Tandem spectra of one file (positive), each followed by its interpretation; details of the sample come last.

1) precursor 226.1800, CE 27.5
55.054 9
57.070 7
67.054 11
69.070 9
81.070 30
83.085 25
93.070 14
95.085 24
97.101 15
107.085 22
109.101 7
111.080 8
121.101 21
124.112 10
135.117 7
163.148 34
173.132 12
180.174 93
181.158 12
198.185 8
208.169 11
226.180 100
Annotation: The ion is C13H24NO2+.
Peak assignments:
  226.180: precursor
  208.169: C13H22NO+ (loss of H2O)
  198.185: C12H24NO+ (loss of CO)
  181.158: C12H21O+ (loss of CH3NO)
  180.174: C12H22N+ (loss of CH2O2)
  173.132: C13H17+ (loss of 2 H2O + NH3)
  163.148: C12H19+ (loss of CH5NO2)
  135.117: C10H15+ (loss of C3H9NO2)
  124.112: C8H14N+
  111.080: C7H11O+
  109.101: C8H13+
  107.085: C8H11+
  97.101: C7H13+
  95.085: C7H11+
  93.070: C7H9+
  83.085: C6H11+
  81.070: C6H9+
  69.070: C5H9+
  67.054: C5H7+
  57.070: C4H9+
  55.054: C4H7+

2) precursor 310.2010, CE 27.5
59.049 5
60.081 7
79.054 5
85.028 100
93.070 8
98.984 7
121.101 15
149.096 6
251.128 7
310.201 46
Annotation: Level 3: CAR 10:3 | C17H27NO4 | [M+H]+.
Peak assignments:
  310.201: precursor
  251.128: C14H19O4+ (loss of C3H9N)
  149.096: C10H13O+
  93.070: C7H9+
  85.028: C4H5O2+
  79.054: C6H7+
  60.081: C3H10N+
  59.049: C3H7O+

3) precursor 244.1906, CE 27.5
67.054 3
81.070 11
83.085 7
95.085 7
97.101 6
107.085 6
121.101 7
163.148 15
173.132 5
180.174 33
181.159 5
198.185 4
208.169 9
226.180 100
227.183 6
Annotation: Ion C13H26NO3+, likely [M+H]+ of C13H25NO3; structure open.
Candidates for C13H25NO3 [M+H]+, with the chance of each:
  13-amino-13-oxotridecanoic acid, NC(=O)CCCCCCCCCCCC(=O)O (in silico): 21%
  something else: 79%
Peak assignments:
  226.180: C13H24NO2+ (loss of H2O)
  208.169: C13H22NO+ (loss of 2 H2O)
  181.159: C12H21O+ (loss of CH5NO2)
  180.174: C12H22N+ (loss of CH2O2 + H2O)
  173.132: C13H17+ (loss of H9NO3)
  163.148: C12H19+ (loss of CH7NO3)
  107.085: C8H11+
  97.101: C7H13+
  95.085: C7H11+
  83.085: C6H11+
  81.070: C6H9+

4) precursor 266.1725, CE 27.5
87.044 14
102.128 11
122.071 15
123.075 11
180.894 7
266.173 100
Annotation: Ion C13H25NNaO3+, likely [M+Na]+ of C13H25NO3; structure open. Class: Fatty Acyls. Another ion of the same compound would help confirm this.
Peak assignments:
  266.173: precursor
  102.128: C6H16N+
  87.044: C4H7O2+

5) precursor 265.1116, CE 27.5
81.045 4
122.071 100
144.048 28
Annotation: The ion is C12H17N4OS+. Class: Diazines.
Peak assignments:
  144.048: C6H10NOS+
  122.071: C6H8N3+
